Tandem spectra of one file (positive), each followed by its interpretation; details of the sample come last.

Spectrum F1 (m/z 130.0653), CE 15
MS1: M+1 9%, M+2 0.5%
130.0659 100 precursor
103.0542 22 C8H7+ loss of HCN
128.0507 4
127.1390 3
104.0481 3
117.0556 2
104.0590 2
126.9191 2
116.9352 2
107.1286 1
124.0063 1
114.0370 1
114.1202 1
102.0468 1
109.9867 1
-> The ion is C9H8N+. (p = 0.99). Observed at 4.3 min.

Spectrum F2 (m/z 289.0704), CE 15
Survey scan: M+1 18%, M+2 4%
153.0189 100 C7H5O4+
163.0389 47 C9H7O3+
154.0226 16
117.0340 14 C8H5O+
158.9381 11
272.0643 11
289.0697 9 precursor
181.0671 9
243.8082 8
284.1166 7
114.8704 7
129.0685 7
175.1114 7
227.0661 7
135.0441 7 C8H7O2+
208.1164 6
205.0505 6 C11H9O4+ loss of C4H4O2
111.0431 6 C6H7O2+
181.0290 6
114.1110 6
271.0655 6
135.0502 6
274.2633 6
201.1232 6
208.8533 6
251.1169 6
178.0623 5
152.0722 5
-> The ion is C15H13O6+. (p = 1.00). Observed at 5.9 min.
Chance of each structure for C15H12O6 [M+H]+: Okanin, O=C(C=Cc1ccc(O)c(O)c1)c1ccc(O)c(O)c1O, p=0.14; 2',3,4,4',6'-pentahydroxychalcone, O=C(C=Cc1ccc(O)c(O)c1)c1c(O)cc(O)cc1O, p=0.04; other, p=0.82

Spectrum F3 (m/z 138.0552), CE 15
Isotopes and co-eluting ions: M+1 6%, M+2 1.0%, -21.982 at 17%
138.0562 100 precursor
110.0367 54
125.0477 33
119.0379 23
120.0337 20
120.0409 17
124.0392 17 C6H6NO2+ loss of CH2
-> The ion is C7H8NO2+. Possibly formed in the source. (p = 0.98). Observed at 1.0 min.

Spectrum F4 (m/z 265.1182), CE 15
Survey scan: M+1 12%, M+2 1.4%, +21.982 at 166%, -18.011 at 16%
130.0500 100 C5H8NO3+ from *C(CCC(N)=O)C(=O)O
136.0758 12 C8H10NO+ from *NC(=O)Cc1ccccc1
131.0534 7
129.0661 5 C5H9N2O2+
147.0767 3
-> C13H16N2O4, seen as [M+H]+; assigned to Phenylacetylglutamine, NC(=O)CCC(NC(=O)Cc1ccccc1)C(=O)O. (p = 0.94). Observed at 2.3 min.
Chance of each structure for C13H16N2O4 [M+H]+: Phenylacetylglutamine, NC(=O)CCC(NC(=O)Cc1ccccc1)C(=O)O, p=0.94; other, p=0.06

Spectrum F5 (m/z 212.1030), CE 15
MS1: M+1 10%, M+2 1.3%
124.0876 100 C6H10N3+ loss of C3H4O3
109.0765 13 C6H9N2+
125.0699 6 C6H9N2O+ loss of C3H5NO2
166.0936 5
107.0137 4
108.0449 4 C6H6NO+
124.0404 4
125.0866 4
153.0643 4
125.8651 4
123.0541 3
158.0918 3
170.0920 3
133.0766 3
125.0941 3
138.0533 3
107.0620 2
150.1035 2
152.0910 2
-> Ion C9H14N3O3+, likely [M+H]+ of C9H13N3O3; structure open. (p = 0.97). Observed at 0.8 min.

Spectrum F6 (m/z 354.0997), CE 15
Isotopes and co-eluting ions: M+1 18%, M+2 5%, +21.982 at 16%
189.0551 100 C11H9O3+
274.1431 73 C16H20NO3+ loss of SO3
115.0548 37 C9H7+
190.0569 32
147.0451 26 C9H7O2+
278.1748 23
161.0587 22 C10H9O2+
123.0439 17 C7H7O2+
133.0656 17 C9H9O+
354.1012 16 precursor
171.0444 16 C11H7O2+
143.0494 15 C10H7O+
119.0477 11
286.0569 10
275.1476 9
151.0980 9 C6H15O4+
152.1061 9 C9H14NO+
131.0495 9 C9H7O+
116.0598 8
164.8604 8
285.7281 7
342.0854 5
105.0694 5 C8H9+
162.0632 5
133.9209 5
149.0580 5
148.0506 4
192.7701 4
-> Ion C16H20NO6S+, likely [M+H]+ of C16H19NO6S; structure open. (p = 0.95). Observed at 6.3 min.
Chance of each structure for C16H19NO6S [M+H]+: O=C(C=CC=Cc1ccc(O)c(OS(=O)(=O)O)c1)N1CCCCC1 (in silico), p=0.08; O=C(C=CC=Cc1ccc(OS(=O)(=O)O)c(O)c1)N1CCCCC1 (in silico), p=0.07; other, p=0.85

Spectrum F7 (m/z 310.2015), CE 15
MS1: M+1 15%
310.2009 100 precursor
123.1174 99 C9H15+
144.1019 97 C7H14NO2+
151.1131 51 C10H15O+
105.0700 38 C8H9+
131.0848 36 C10H11+
121.1006 34 C9H13+
253.1424 29 C14H21O4+ loss of C3H7N
103.0399 28 C4H7O3+
149.0961 21 C10H13O+
209.8748 15
107.0849 14 C8H11+
103.0557 14 C8H7+
169.1233 13 C10H17O2+
107.0470 13
145.1067 12
187.8856 12
124.1203 11
176.1845 10
131.0896 10
193.0129 10
154.8208 9
187.1128 8
227.8812 8
275.2825 8
168.0940 8
123.0803 8 C8H11O+
129.0779 7
-> The ion is C17H28NO4+. (p = 0.99). Observed at 6.2 min.

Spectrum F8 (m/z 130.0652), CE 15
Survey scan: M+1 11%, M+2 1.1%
130.0650 100 precursor
103.0535 36 C8H7+ loss of HCN
104.0576 18
101.0424 6
128.0521 3
116.0624 2
115.0544 2
118.0553 2
102.0456 1
-> The ion is C9H8N+. (p = 1.00). Observed at 5.8 min.

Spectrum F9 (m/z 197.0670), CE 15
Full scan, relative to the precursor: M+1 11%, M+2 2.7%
140.0456 100 C5H6N3O2+ loss of C2H3NO
197.0672 38 precursor
182.0441 22
141.0482 7
112.0502 5 C4H6N3O+ loss of C3H3NO2
166.0243 3 C6H4N3O3+ loss of CH5N
183.0473 2
125.0221 2
-> C7H8N4O3, seen as [M+H]+. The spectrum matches 1,7-dimethyluric acid, Cn1c(=O)[nH]c2[nH]c(=O)n(C)c2c1=O (MSI level 2). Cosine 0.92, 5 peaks. Observed at 1.9 min.

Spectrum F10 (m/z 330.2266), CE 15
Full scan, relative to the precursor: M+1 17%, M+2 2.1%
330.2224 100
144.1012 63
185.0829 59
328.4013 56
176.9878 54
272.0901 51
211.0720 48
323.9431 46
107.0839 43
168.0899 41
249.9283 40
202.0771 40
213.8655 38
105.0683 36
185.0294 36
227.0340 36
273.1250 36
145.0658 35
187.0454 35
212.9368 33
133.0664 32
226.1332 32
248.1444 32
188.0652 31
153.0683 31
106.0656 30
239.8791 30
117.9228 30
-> Unknown. Observed at 3.3 min.

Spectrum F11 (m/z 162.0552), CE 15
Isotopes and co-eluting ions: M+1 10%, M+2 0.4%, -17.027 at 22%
116.0498 100 C8H6N+ loss of CH2O2
144.0443 43 C9H6NO+ loss of H2O
162.0548 33 precursor
146.0591 11
149.0457 8
133.0519 5
117.0516 5
121.0298 4
120.0446 4
119.0871 3
119.0590 3
115.0531 3
106.0621 3
148.0444 3
107.0492 3
148.0790 3
118.0437 2
101.0384 2
131.0822 2
104.0479 2
117.0321 2
150.0214 2
109.0628 2
117.0578 2
136.0734 2
145.0445 2
-> The ion is C9H8NO2+. (p = 1.00). Observed at 2.5 min.

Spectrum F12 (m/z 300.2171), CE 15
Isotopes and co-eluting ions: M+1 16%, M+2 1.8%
300.2167 100 precursor
144.1024 63 C7H14NO2+
139.1120 50 C9H15O+
241.1427 32 C13H21O4+ loss of C3H9N
121.1014 17 C9H13+
111.1169 15 C8H15+
171.0655 11 C8H11O4+
129.0787 7
119.0853 3 C9H11+
242.1459 3
122.1044 3
140.1182 3
137.0968 3 C9H13O+
145.1035 3
105.0702 3 C8H9+
242.1520 3
140.1133 2
103.0399 2
162.1115 1
203.0731 1
123.1161 1
159.1171 1
-> The ion is C16H30NO4+. (p = 1.00). Observed at 6.2 min.

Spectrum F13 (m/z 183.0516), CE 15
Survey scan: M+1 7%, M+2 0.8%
155.0564 100 C5H7N4O2+ loss of CO
183.0514 68 precursor
126.0297 49 C4H4N3O2+ loss of C2H3NO
152.0097 25
128.0460 12 C4H6N3O2+ loss of C2HNO
156.0587 8
140.0449 3
105.1003 2
156.0521 2
165.0414 2
127.0609 2
137.0464 2
124.0136 2
126.1670 2
-> Ion C6H7N4O3+, likely [M+H]+ of C6H6N4O3; structure open. (p = 0.99). Observed at 1.6 min.
Chance of each structure for C6H6N4O3 [M+H]+: 1-methyluric acid, Cn1c(=O)[nH]c2[nH]c(=O)[nH]c2c1=O, p=0.37; 3-methyl-4,9-dihydropurine-2,6,8-trione, CN1C(=O)NC(=O)C2=NC(=O)NC21, p=0.28; CN1C(=O)NC(=N)C(=NC=O)C1=O, p=0.17; 2-methoxy-7,9-dihydro-1H-purine-6,8-dione, COc1nc2[nH]c(=O)[nH]c2c(=O)[nH]1, p=0.08; other, p=0.10

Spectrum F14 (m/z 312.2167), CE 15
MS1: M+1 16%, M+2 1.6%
312.2163 100 precursor
123.1169 81 C9H15+
253.1429 16 C14H21O4+ loss of C3H9N
144.1018 14 C7H14NO2+
151.1124 11 C10H15O+
124.1201 7
105.0709 4 C8H9+
133.1006 3
197.1326 3
254.1481 3
141.0706 3
145.1041 2
107.0856 2
-> The ion is C17H30NO4+. (p = 0.93). Observed at 6.1 min.
Chance of each structure for C17H29NO4 [M+H]+: CC(C)=CCCC(C)=CC(=O)OC(CC(=O)[O-])C[N+](C)(C)C, p=0.23; other, p=0.77

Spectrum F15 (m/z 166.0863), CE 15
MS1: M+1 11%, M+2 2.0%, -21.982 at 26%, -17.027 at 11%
120.0814 100 C8H10N+ loss of CH2O2
103.0541 89 C8H7+ loss of CH5NO2
110.0373 56
133.0536 48
131.0727 33
122.0636 30
123.0118 30
133.0486 26
121.0861 25
124.0725 23
166.0887 23
151.0883 22
149.0427 21
107.0228 19
108.0807 16 C7H10N+ loss of C2H2O2
152.0123 15
146.0931 15
102.8851 13
149.0494 13
106.0645 12 C7H8N+ loss of C2H4O2
124.0439 12
149.0832 12
142.0659 12
148.0390 12
150.0921 12
121.0765 11
118.0678 11
122.0954 11 C8H12N+ loss of CO2
-> The ion is C9H12NO2+. (p = 0.99). Observed at 1.8 min.
Chance of each structure for C9H11NO2 [M+H]+: Phenylalanine, NC(Cc1ccccc1)C(=O)O, p=0.25; phenyl-Alanine, CC(Nc1ccccc1)C(=O)O, p=0.03; other, p=0.72

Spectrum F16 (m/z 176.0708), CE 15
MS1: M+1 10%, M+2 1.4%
130.0653 100 C9H8N+ loss of CH2O2
103.0537 14 C8H7+ loss of C2H3NO2
131.0692 7
128.0485 2
-> Ion C10H10NO2+, likely [M+H]+ of C10H9NO2; structure open. (p = 0.98). Observed at 4.3 min.
Chance of each structure for C10H9NO2 [M+H]+: Indole-3-acetic acid, O=C(O)Cc1c[nH]c2ccccc12, p=0.38; other, p=0.62

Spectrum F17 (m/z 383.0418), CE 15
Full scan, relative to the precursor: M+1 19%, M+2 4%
153.0187 100 C7H5O4+
303.0862 39 C16H15O6+ loss of SO3
177.0574 32
177.0522 21
179.0338 16 C9H7O4+
154.0238 9
178.0576 9
117.0335 9 C8H5O+
149.0602 9 C9H9O2+
145.0279 8 C9H5O2+
219.0620 6
304.0919 5
201.0554 5 C12H9O3+
123.0437 4
305.0934 4
341.8279 3
137.0639 3
106.0428 3
330.1187 3
194.0808 3
137.0587 3
179.0584 3
151.0388 2
172.0774 2
303.8828 2
285.0827 2
145.0625 2
-> Ion C16H15O9S+, likely [M+H]+ of C16H14O9S; structure open. (p = 0.96). Observed at 5.7 min.
Chance of each structure for C16H14O9S [M+H]+: Hesperetin 7-sulfate, COc1ccc(C2CC(=O)c3c(O)cc(OS(=O)(=O)O)cc3O2)cc1O, p=0.09; COc1cc(C2CC(=O)c3c(O)cc(OS(=O)(=O)O)cc3O2)ccc1O, p=0.04; other, p=0.87

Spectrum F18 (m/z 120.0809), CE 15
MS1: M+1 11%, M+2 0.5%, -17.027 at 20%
103.0545 100 C8H7+ loss of NH3
104.0578 70
120.0827 59
120.0783 42
118.0658 19
-> The ion is C8H10N+. (p = 1.00). Observed at 1.5 min.

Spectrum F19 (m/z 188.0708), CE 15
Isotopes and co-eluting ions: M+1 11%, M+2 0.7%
144.0446 100 C9H6NO+ loss of C2H4O
116.0496 61 C8H6N+ loss of C3H4O2
118.0656 49 C8H8N+ loss of C3H2O2
143.0732 27
115.0546 24
162.0564 19 C9H8NO2+ loss of C2H2
117.0568 17
144.0801 14 C10H10N+ loss of CO2
146.0598 14 C9H8NO+ loss of C2H2O
142.0658 9
145.0484 6
170.0614 6
119.0689 4
117.0700 3 C9H9+ loss of C2HNO2
140.0484 3
163.0584 3
127.0547 3
117.0514 2
160.0751 2
128.0497 2 C9H6N+ loss of C2H4O2
-> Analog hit: Methyl indole-3-carboxylate | COC(=O)c1c[nH]c2ccccc12 | [M+H]+ | delta +12.0000 | +C. 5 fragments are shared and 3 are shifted. Ion C11H10NO2+, neutral C11H9NO2. Treat the relationship as a lead only. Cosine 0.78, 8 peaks. Observed at 2.0 min.

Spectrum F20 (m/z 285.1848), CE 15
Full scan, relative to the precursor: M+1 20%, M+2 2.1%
129.0700 100 C10H9+
131.0860 100 C10H11+
155.0858 90 C12H11+
141.0703 77 C11H9+
285.1838 74 precursor
183.1163 74 C14H15+
105.0699 67 C8H9+
145.1021 64 C11H13+
169.0995 64
128.0628 60
197.1319 56 C15H17+ loss of C4H8O2
239.1826 55
239.1765 52
157.1007 50 C12H13+
143.0854 50 C11H11+
117.0705 47 C9H9+
211.1473 45 C16H19+ loss of C3H6O2
142.0784 44
153.0701 41 C12H9+
115.0537 39 C9H7+
168.0916 39
165.0707 38
130.0747 33
170.1052 30
159.1166 29 C12H15+
171.1171 29 C13H15+
158.1047 24
154.0794 22
-> The ion is C19H25O2+. (p = 1.00). Observed at 4.6 min.

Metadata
Instrument: Waters SYNAPT G2-S
